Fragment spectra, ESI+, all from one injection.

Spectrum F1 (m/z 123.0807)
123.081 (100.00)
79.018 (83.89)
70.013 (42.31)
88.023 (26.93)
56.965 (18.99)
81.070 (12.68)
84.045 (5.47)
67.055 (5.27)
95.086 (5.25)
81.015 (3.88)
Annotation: Ion C8H11O+, likely [M+H]+ of C8H10O; structure open. Eluted at 256 s.
Peak assignments: 67.055 C5H7+; 79.018 C5H3O+; 81.070 C6H9+; 95.086 C7H11+; 123.081 C8H11O+ precursor

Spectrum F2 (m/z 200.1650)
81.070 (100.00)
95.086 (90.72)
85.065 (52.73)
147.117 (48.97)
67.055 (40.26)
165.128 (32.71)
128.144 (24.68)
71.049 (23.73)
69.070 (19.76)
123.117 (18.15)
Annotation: Composition C11H22NO2+; not identified further. Eluted at 260 s.
Peak assignments: 67.055 C5H7+; 69.070 C5H9+; 71.049 C4H7O+; 81.070 C6H9+; 85.065 C5H9O+; 95.086 C7H11+; 123.117 C9H15+; 128.144 C8H18N+; 147.117 C11H15+; 165.128 C11H17O+

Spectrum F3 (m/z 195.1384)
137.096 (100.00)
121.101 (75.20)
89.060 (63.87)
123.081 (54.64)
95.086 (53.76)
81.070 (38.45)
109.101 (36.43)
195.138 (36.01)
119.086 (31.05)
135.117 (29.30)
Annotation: Composition C12H19O2+; not identified further. Eluted at 254 s.
Peak assignments: 81.070 C6H9+; 95.086 C7H11+; 109.101 C8H13+; 119.086 C9H11+; 121.101 C9H13+; 123.081 C8H11O+; 135.117 C10H15+; 137.096 C9H13O+; 195.138 C12H19O2+ precursor

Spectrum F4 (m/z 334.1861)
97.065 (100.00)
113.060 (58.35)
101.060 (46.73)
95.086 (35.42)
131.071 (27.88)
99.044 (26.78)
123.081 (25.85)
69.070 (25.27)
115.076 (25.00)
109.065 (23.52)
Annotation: Composition C15H28NO7+; not identified further. Eluted at 252 s.
Peak assignments: 69.070 C5H9+; 95.086 C7H11+; 97.065 C6H9O+; 99.044 C5H7O2+; 101.060 C5H9O2+; 109.065 C7H9O+; 113.060 C6H9O2+; 115.076 C6H11O2+; 123.081 C8H11O+; 131.071 C6H11O3+

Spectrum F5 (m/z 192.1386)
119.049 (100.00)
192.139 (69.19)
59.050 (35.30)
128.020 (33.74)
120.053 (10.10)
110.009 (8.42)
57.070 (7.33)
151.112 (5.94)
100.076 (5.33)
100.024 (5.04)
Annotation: Composition C12H18NO+; not identified further. Likely class: Benzene and substituted derivatives. Eluted at 252 s.
Peak assignments: 57.070 C4H9+; 59.050 C3H7O+; 100.076 C5H10NO+; 119.049 C8H7O+; 151.112 C10H15O+; 192.139 C12H18NO+ precursor

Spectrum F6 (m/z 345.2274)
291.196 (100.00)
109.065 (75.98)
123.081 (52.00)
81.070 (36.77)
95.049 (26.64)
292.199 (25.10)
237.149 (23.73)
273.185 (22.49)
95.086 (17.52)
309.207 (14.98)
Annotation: Ion C18H33O6+, likely [M+H]+ of C18H32O6; structure open. Eluted at 257 s.
Peak assignments: 81.070 C6H9+; 95.049 C6H7O+; 95.086 C7H11+; 109.065 C7H9O+; 123.081 C8H11O+; 273.185 C18H25O2+; 291.196 C18H27O3+; 309.207 C18H29O4+
Ranked candidates for C18H32O6 [M+H]+: delta14-9-PhytoF, CCC(O)C=CC(O)C1CC(O)C(CCCCCCCC(=O)O)O1 0.08; FA 18:2+4O, CCC(O)C1CC(O)C(C=CC(O)CCCCCCCC(=O)O)O1 0.05; delta14-10-PhytoF, CCC(O)C=CC1OC(C(O)CCCCCCCC(=O)O)CC1O 0.04; none of these 0.83

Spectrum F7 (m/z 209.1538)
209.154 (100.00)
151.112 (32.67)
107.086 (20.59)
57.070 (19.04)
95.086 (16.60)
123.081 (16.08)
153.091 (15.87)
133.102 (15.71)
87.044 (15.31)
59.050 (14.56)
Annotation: Composition C13H21O2+; not identified further. Eluted at 254 s.
Peak assignments: 57.070 C4H9+; 59.050 C3H7O+; 87.044 C4H7O2+; 95.086 C7H11+; 107.086 C8H11+; 123.081 C8H11O+; 133.102 C10H13+; 151.112 C10H15O+; 153.091 C9H13O2+; 209.154 C13H21O2+ precursor

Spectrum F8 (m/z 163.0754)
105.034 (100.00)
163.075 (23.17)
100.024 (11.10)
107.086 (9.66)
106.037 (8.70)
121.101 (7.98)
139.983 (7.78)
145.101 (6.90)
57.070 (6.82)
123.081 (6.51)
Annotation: Composition C10H11O2+; not identified further. Eluted at 250 s.
Peak assignments: 105.034 C7H5O+; 107.086 C8H11+; 163.075 C10H11O2+ precursor

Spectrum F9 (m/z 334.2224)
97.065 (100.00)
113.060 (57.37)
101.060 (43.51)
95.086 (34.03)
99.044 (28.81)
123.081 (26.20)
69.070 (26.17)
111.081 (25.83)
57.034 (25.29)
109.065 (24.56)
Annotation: Composition C16H32NO6+; not identified further. Eluted at 254 s.
Peak assignments: 57.034 C3H5O+; 69.070 C5H9+; 95.086 C7H11+; 97.065 C6H9O+; 99.044 C5H7O2+; 101.060 C5H9O2+; 109.065 C7H9O+; 111.081 C7H11O+; 113.060 C6H9O2+; 123.081 C8H11O+

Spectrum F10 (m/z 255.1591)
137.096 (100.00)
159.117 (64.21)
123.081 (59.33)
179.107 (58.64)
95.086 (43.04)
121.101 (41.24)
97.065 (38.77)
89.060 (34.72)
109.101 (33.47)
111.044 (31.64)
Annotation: Composition C14H23O4+; not identified further. Eluted at 250 s.
Peak assignments: 95.086 C7H11+; 97.065 C6H9O+; 109.101 C8H13+; 111.044 C6H7O2+; 121.101 C9H13+; 123.081 C8H11O+; 137.096 C9H13O+; 159.117 C12H15+; 179.107 C11H15O2+

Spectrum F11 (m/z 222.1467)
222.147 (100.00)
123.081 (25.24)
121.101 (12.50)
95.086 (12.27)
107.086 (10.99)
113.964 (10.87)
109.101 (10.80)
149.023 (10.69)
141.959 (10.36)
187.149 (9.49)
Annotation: Composition C11H21NNaO2+; not identified further. Another ion of the same compound would help confirm this. Eluted at 258 s.
Peak assignments: 95.086 C7H11+; 107.086 C8H11+; 109.101 C8H13+; 121.101 C9H13+; 123.081 C8H11O+; 222.147 C11H21NNaO2+ precursor

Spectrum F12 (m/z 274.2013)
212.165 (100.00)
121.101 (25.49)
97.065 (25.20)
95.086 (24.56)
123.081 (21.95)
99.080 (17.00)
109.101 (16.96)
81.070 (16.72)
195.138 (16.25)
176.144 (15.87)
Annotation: Composition C14H28NO4+; not identified further. Eluted at 252 s.
Peak assignments: 81.070 C6H9+; 95.086 C7H11+; 97.065 C6H9O+; 99.080 C6H11O+; 109.101 C8H13+; 121.101 C9H13+; 123.081 C8H11O+; 176.144 C12H18N+; 195.138 C12H19O2+; 212.165 C12H22NO2+

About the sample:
Acquired on: Q Exactive
Study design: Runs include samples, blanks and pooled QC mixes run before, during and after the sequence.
This injection: run type: blank
Study: Laboratory UC Berkeley Metabolomics
Tags: metabolomics, LC/MS
